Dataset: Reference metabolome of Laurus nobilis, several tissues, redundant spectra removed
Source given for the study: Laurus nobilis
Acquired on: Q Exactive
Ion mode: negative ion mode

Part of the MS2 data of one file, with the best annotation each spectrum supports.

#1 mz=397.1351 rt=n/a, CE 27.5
strong (>30%): 59.0139 [C2H3O2-] 71.0139 [C3H3O2-] 397.1353 [precursor] 89.0246 [C3H5O3-] 101.0245 [C4H5O3-] 113.0246 [C5H5O3-]
medium (5-30%): 125.0247 [C6H5O3-] 119.0352 [C4H7O4-] 277.2175 73.0296 [C3H5O2-] 85.0296 [C4H5O2-] 235.0822 [C9H15O7-] 97.0296 [C5H5O2-] 87.0089 [C3H3O3-] 161.0455 [C6H9O5-] 143.0352 [C6H7O4-] 72.9931 [C2HO3-] 83.0139 [C4H3O2-] 95.0140 [C5H3O2-] 99.0089 [C4H3O3-] 179.0564 [C6H11O6-] 58.0059 133.0509 [C5H9O4-] 81.0347 [C5H5O-] 55.0186 [C3H3O-] 221.0667 [C8H13O7-] 69.0347 [C4H5O-]
weak (<5%): 111.0452 [C6H7O2-] 61.9883 131.0349 [C5H7O4-] 139.0401 217.0727 91.0401 83.0505 169.0508 75.0089
Interpretation: Ion C15H25O12-, likely [M-H]- of C15H26O12; structure open. Confidence 0.88.

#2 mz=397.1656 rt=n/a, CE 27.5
strong (>30%): 137.0245 [C7H5O3-]
medium (5-30%): 397.1651 [precursor] 136.0167
weak (<5%): 138.0277 109.0296 59.0138 108.0219 153.0195 69.9523
Interpretation: Best ion formula, uncertain: C23H25O6-. Confidence 0.74.

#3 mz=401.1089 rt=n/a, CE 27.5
strong (>30%): 135.0453 [C8H7O2-] 179.0349 [C9H7O4-] 59.0138 [C2H3O2-] 101.0245 [C4H5O3-] 71.0138 [C3H3O2-] 89.0245 [C3H5O3-] 74.9910 209.1183 [C12H17O3-]
medium (5-30%): 239.1288 [C13H19O4-] 136.9915 281.0665 [C13H13O7-] 161.0245 [C9H5O3-] 289.0721 [C15H13O6-] 119.0350 [C4H7O4-] 113.0245 [C5H5O3-] 120.9965 109.0296 [C6H5O2-] 191.1076 [C12H15O2-] 85.0295 [C4H5O2-] 123.0452 [C7H7O2-] 221.0455 [C11H9O5-] 177.0557 [C10H9O3-] 73.0294 [C3H5O2-] 161.0455 [C6H9O5-] 133.0294 [C8H5O2-] 87.0087 [C3H3O3-] 205.0507 [C11H9O4-] 97.0296 [C5H5O2-] 180.0383 72.9930 [C2HO3-] 165.0918 [C10H13O2-] 161.0607 [C10H9O2-] 83.0139 [C4H3O2-] 122.0374 203.0707
weak (<5%): 149.0607 [C9H9O2-]
Interpretation: The ion is C17H21O11-. Confidence 0.93.

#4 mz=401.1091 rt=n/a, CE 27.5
strong (>30%): 401.1089 [precursor] 87.0088 [C3H3O3-] 265.0719 [C13H13O6-]
medium (5-30%): 295.0825 [C14H15O7-] 179.0712 [C10H11O3-] 181.0507 [C9H9O4-] 166.0274 [C8H6O4-•] 164.0480 [C9H8O3-•] 71.0139 [C3H3O2-] 179.0354 [C9H7O4-] 325.0937 [C15H17O8- loss of C2H4O3] 73.0296 [C3H5O2-] 209.0822 [C11H13O4-] 194.0586 [C10H10O4-•] 85.0296 [C4H5O2-] 191.0347 [C10H7O4-] 277.0724 [C14H13O6-] 355.1035 [C16H19O9- loss of CH2O2] 101.0248 [C4H5O3-] 163.0400 [C9H7O3-] 176.0474 193.0512 [C10H9O4-] 151.0041 266.0748
weak (<5%): 178.0638 161.0248 [C9H5O3-] 165.0554 [C9H9O3-] 59.0137 [C2H3O2-] 219.0299 [C11H7O5-] 237.0761 207.0664 [C11H11O4-] 249.0773 [C13H13O5-] 205.0500 149.0241 [C8H5O3-] 192.0430 109.0296 [C6H5O2-]
Interpretation: The ion is C17H21O11-. Confidence 0.98.

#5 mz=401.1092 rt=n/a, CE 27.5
strong (>30%): 265.0718 [C13H13O6-] 401.1091 [precursor] 87.0088 [C3H3O3-] 179.0714 [C10H11O3-] 61.9883
medium (5-30%): 209.0817 [C11H13O4-] 325.0929 [C15H17O8- loss of C2H4O3] 164.0479 [C9H8O3-•] 179.0357 [C9H7O4-] 194.0589 [C10H10O4-•] 181.0507 [C9H9O4-] 166.0273 [C8H6O4-•] 85.0296 [C4H5O2-] 266.0747 193.0504 [C10H9O4-] 165.0559 [C9H9O3-] 73.0294 [C3H5O2-] 69.9564 101.0245 [C4H5O3-] 71.0138 [C3H3O2-]
weak (<5%): 149.0247 [C8H5O3-] 237.0776 [C12H13O5-] 151.0040 191.0345 [C10H7O4-] 161.0244 [C9H5O3-] 203.0346 59.0139 295.0825 176.0475 222.0525 261.0767 207.0298 177.0200 180.0742 207.0674 231.0301
Interpretation: The ion is C17H21O11-. Confidence 1.00.

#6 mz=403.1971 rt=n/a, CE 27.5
strong (>30%): 59.0138 [C2H3O2-] 89.0245 [C3H5O3-] 71.0138 [C3H3O2-] 101.0244 [C4H5O3-] 223.1340 [C13H19O3-] 119.0350 [C4H7O4-]
medium (5-30%): 211.1338 [C12H19O3-] 120.9965 113.0245 [C5H5O3-] 61.9883 241.1445 [C13H21O4-] 403.1971 [precursor] 74.9910 85.0295 [C4H5O2-] 136.9915 179.1077 [C11H15O2-] 161.0456 [C6H9O5-] 141.0923 [C8H13O2-] 306.0767 179.0569 [C6H11O6-] 143.0464 205.1237 [C13H17O2-] 128.0357 57.0345 [C3H5O-] 143.0349 [C6H7O4-]
weak (<5%): 72.9932 [C2HO3-] 161.0970 [C11H13O-] 73.0295 [C3H5O2-] 95.0138 [C5H3O2-] 58.0059 123.0818 [C8H11O-] 87.0087 [C3H3O3-] 99.0087 [C4H3O3-] 272.0880 167.0711 83.0139
Interpretation: The ion is C19H31O9-. Confidence 1.00.

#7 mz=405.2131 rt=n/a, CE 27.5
strong (>30%): 243.1599 [C13H23O4-] 59.0138 [C2H3O2-] 71.0138 [C3H3O2-] 89.0244 [C3H5O3-] 141.0922 [C8H13O2-] 405.2129 [precursor] 101.0244 [C4H5O3-] 119.0350 [C4H7O4-] 113.0245 [C5H5O3-]
medium (5-30%): 85.0295 [C4H5O2-] 101.0608 [C5H9O2-] 161.0455 [C6H9O5-] 123.0816 [C8H11O-] 181.1234 [C11H17O2-] 225.1495 [C13H21O3-] 179.0560 [C6H11O6-] 244.1634 73.0295 [C3H5O2-] 125.0608 [C7H9O2-] 139.0765 [C8H11O2-] 143.0350 [C6H7O4-] 84.0216 71.0501 [C4H7O-] 57.0344 [C3H5O-] 83.0140 [C4H3O2-] 138.0688
weak (<5%): 95.0138 [C5H3O2-] 58.0060 195.1391 [C12H19O2-] 99.0089 72.9931 131.0351 87.0086 153.0918 99.0451 142.0953
Interpretation: The ion is C19H33O9-. Confidence 1.00.

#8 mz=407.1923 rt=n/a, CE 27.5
strong (>30%): 59.0138 [C2H3O2-]
medium (5-30%): 347.1710 [C16H27O8- loss of C2H4O2] 161.0458 [C6H9O5-] 71.0138 [C3H3O2-] 101.0245 [C4H5O3-] 89.0244 [C3H5O3-]
weak (<5%): 113.0246 [C5H5O3-] 85.0295 [C4H5O2-] 119.0355 73.0295 [C3H5O2-] 70.0878 407.1915 [precursor] 60.0172 348.1735 255.0304 256.0377 99.0089 159.0308 [C6H7O5-] 61.9885 83.0143
Interpretation: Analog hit: 2-(hydroxymethyl)-6-[[(1R,4S)-2,2,4-trimethyl-3-oxabicyclo[2.2.2]octan-5-yl]oxy]oxane-3,4,5-triol | CC1(C)OC2(C)CCC1CC2OC1OC(CO)C(O)C(O)C1O | [M+CH3COO]- | delta +15.9949 | +O. Formula C16H28O8, [M+CH3COO]-. Suggests an extra oxygen (hydroxylated or oxidized form).

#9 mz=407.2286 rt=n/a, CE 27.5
strong (>30%): 59.0138 [C2H3O2-] 89.0244 [C3H5O3-] 71.0138 [C3H3O2-] 101.0244 [C4H5O3-]
medium (5-30%): 119.0350 [C4H7O4-] 407.2290 [precursor] 113.0245 [C5H5O3-] 85.0295 [C4H5O2-] 255.0295 161.0457 [C6H9O5-] 245.1756 [C13H25O4-] 179.0562 [C6H11O6-] 347.1703 256.0367
weak (<5%): 72.9932 [C2HO3-] 143.0350 [C6H7O4-] 58.0060 61.9884 95.0140 [C5H3O2-] 73.0295 243.0292 57.0345 87.0089 83.0140 149.0454 227.0345 69.9654 141.0922 283.0248 131.0350 228.0424 257.0451 285.0418 55.0188 281.0451 99.0090
Interpretation: The ion is C19H35O9-. Confidence 1.00.

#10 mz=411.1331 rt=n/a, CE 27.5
strong (>30%): 411.1328 [precursor]
medium (5-30%): 96.9602 [HO4S-] 59.0139 [C2H3O2-] 71.0138 [C3H3O2-] 89.0245 [C3H5O3-] 231.0694 [C10H15O4S-]
weak (<5%): 101.0246 [C4H5O3-] 61.9883 122.9758 [C2H3O4S-] 119.0347 [C4H7O4-] 113.0246 [C5H5O3-] 79.9577 85.0295 [C4H5O2-] 85.0659 [C5H9O-] 135.0452 [C8H7O2-] 249.0804 [C10H17O5S-] 138.9706 [C2H3O5S-] 87.0089 189.0765 250.1085 291.0907 57.0345 72.9931 83.0139 87.0452 95.0141 95.9522 125.0244 153.0197 279.1459
Interpretation: The ion is C16H27O10S-. Confidence 0.99.

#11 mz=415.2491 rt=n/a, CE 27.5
strong (>30%): 59.0138 [C2H3O2-] 89.0245 [C3H5O3-] 71.0138 [C3H3O2-] 101.0245 [C4H5O3-] 415.2506 [precursor]
medium (5-30%): 113.0245 [C5H5O3-] 119.0351 [C4H7O4-] 179.0561 335.2376 207.1390 [C13H19O2-] 85.0296 [C4H5O2-] 87.0088 [C3H3O3-] 125.0245 [C6H5O3-] 235.0811 161.0460 [C6H9O5-] 143.0349 [C6H7O4-] 253.0928 353.2486 [C24H33O2- loss of CH2O3] 371.2598 [C24H35O3- loss of CO2] 73.0295 [C3H5O2-] 97.0296 [C5H5O2-] 83.0139 [C4H3O2-] 72.9931 [C2HO3-] 221.0670 95.0139 [C5H3O2-] 69.0346 [C4H5O-] 83.0503 [C5H7O-] 251.1461 58.0061
weak (<5%): 263.0776 57.0345 [C3H5O-] 175.1130 [C12H15O-] 151.0765 [C9H11O2-] 60.9930 [CHO3-] 79.0553 [C6H7-] 131.0349 [C5H7O4-]
Interpretation: The ion is C25H35O5-. Confidence 0.91.

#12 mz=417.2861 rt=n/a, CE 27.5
strong (>30%): 255.2332 [C16H31O2-]
medium (5-30%): 71.0139 [C3H3O2-] 59.0139 [C2H3O2-] 101.0245 [C4H5O3-] 256.2364 297.2423 113.0246 [C5H5O3-] 309.2446 [C19H33O3-]
weak (<5%): 269.2479 85.0296 [C4H5O2-] 75.0086 [C2H3O3-] 310.2479 115.9197 340.1587 145.0299 192.1435 237.2687
Interpretation: Ion C22H41O7-, likely [M-H]- of C22H42O7; structure open. Confidence 0.95.
Structure candidates for C22H42O7 [M-H]-, most likely first: CCCCCCCCCCCCCCCC(=O)C1(O)OC(CO)C(O)C(O)C1O, p=24%; CCCCCCCCCCCCCCCC(=O)C(O)C(=O)C(O)C(O)C(O)CO (in silico), p=4%; other, p=72%

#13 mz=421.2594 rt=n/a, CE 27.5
strong (>30%): 421.2605 [precursor] 403.2490 [C24H35O5- loss of H2O] 233.1548 [C15H21O2-]
medium (5-30%): 171.1029 [C9H15O3-] 249.1496 [C15H21O3-] 404.2532 59.0139 [C2H3O2-] 125.0974 [C8H13O-] 83.0503 [C5H7O-] 61.9883 211.1343 [C12H19O3-]
weak (<5%): 385.2402 [C24H33O4- loss of 2 H2O] 96.9603 205.1605 [C14H21O-] 97.0660 [C6H9O-] 341.2477 57.0345 [C3H5O-] 231.1406 [C15H19O2-] 257.1750 111.0820 [C7H11O-] 377.2696 [C23H37O4- loss of CO2] 123.0816 [C8H11O-] 221.1554 [C14H21O2-] 359.2577 209.1191 [C12H17O3-] 234.1581 215.1442 [C15H19O-] 71.0504 [C4H7O-] 185.1186 [C10H17O3-] 251.1647 331.2619 85.0660 [C5H9O-] 87.0454 [C4H7O2-] 107.0505 69.0347 113.0243
Interpretation: The ion is C24H37O6-. Confidence 1.00.

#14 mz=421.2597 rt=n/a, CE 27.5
strong (>30%): 277.2171 [C18H29O2-] 71.0138 [C3H3O2-]
medium (5-30%): 113.0245 [C5H5O3-] 85.0296 [C4H5O2-] 125.0246 [C6H5O3-] 278.2205 373.2386 [C23H33O4- loss of CH4O2] 97.0297 [C5H5O2-] 83.0139 [C4H3O2-] 69.0346 [C4H5O-]
weak (<5%): 99.0088 [C4H3O3-] 59.0137 [C2H3O2-] 101.0244 73.0293 374.2412 55.0188 72.9931 345.2412 81.0346 291.2331 301.2178 87.0089 95.0139 253.2211 61.9884 100.1394
Interpretation: Ion C24H37O6-, likely [M-H]- of C24H38O6; structure open. Likely class: Fatty Acyls. Confidence 0.97.

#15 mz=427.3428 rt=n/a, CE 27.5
strong (>30%): 427.3427 [precursor] 367.3217 [C23H43O3- loss of C2H4O2] 59.0139 [C2H3O2-]
medium (5-30%): 365.3421 368.3262 409.3326 [C25H45O4- loss of H2O] 113.9264
weak (<5%): 366.3460 347.3316 279.2324 61.9882 75.0087 410.3356 60.0171 383.3559 147.0294 231.0155 163.8209 191.8255
Interpretation: The ion is C25H47O5-. Confidence 0.99.

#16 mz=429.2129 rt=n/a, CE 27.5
strong (>30%): 59.0138 [C2H3O2-] 429.2126 [precursor]
medium (5-30%): 207.1389 [C13H19O2-] 71.0138 [C3H3O2-] 167.0350 [C8H7O4-] 101.0245 [C4H5O3-] 161.0454 [C6H9O5-] 85.0295 [C4H5O2-] 113.0247 [C5H5O3-] 57.0345 [C3H5O-] 123.0453 [C7H7O2-] 73.0295 [C3H5O2-] 89.0245 [C3H5O3-] 191.0355 [C10H7O4-]
weak (<5%): 83.0139 192.1158 227.0350 99.0091 55.0186 255.0303 119.0353 284.0318 61.9883 285.0401 208.1408 249.1498 81.0347 95.0138 153.0193 209.0449 135.0085 267.1591 143.0345 163.0397
Interpretation: The ion is C21H33O9-. Confidence 1.00.

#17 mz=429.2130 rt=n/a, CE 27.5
strong (>30%): 59.0138 [C2H3O2-]
medium (5-30%): 89.0244 [C3H5O3-] 71.0138 [C3H3O2-] 101.0245 [C4H5O3-] 113.0247 [C5H5O3-] 119.0351 [C4H7O4-] 123.0451 [C7H7O2-] 85.0296 [C4H5O2-] 161.0457 [C6H9O5-] 179.0559 [C6H11O6-]
weak (<5%): 297.1344 143.0351 73.0296 61.9883 369.1924 102.9861 125.0248 72.9932 83.0140 87.0088 205.1241 57.0344 99.0092 99.0453 60.0173 95.0138 249.1146 131.0351 58.0060
Interpretation: Ion C21H33O9-, likely [M-H]- of C21H34O9; structure open. Confidence 0.73.

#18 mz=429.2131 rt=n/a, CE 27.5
strong (>30%): 429.2129 [precursor] 267.1601 [C15H23O4-]
medium (5-30%): 59.0138 [C2H3O2-] 71.0139 [C3H3O2-] 101.0245 [C4H5O3-] 123.0452 [C7H7O2-] 85.0295 [C4H5O2-] 73.0295 [C3H5O2-]
weak (<5%): 268.1635 113.0246 [C5H5O3-] 83.0139 [C4H3O2-] 89.0245 [C3H5O3-] 57.0345 [C3H5O-] 125.0242 [C6H5O3-] 121.0295 [C7H5O2-] 179.0170 135.0276 55.0188 [C3H3O-] 99.0089 [C4H3O3-] 203.1439 [C14H19O-] 221.1545 [C14H21O2-] 72.9931 285.0404 99.0452 149.0452 87.0087 95.0140 108.0220 161.0455 225.0762 58.0059 86.0010 97.0295 102.9862 61.9883 109.0295
Interpretation: The ion is C21H33O9-. Likely class: Prenol lipids. Confidence 1.00.
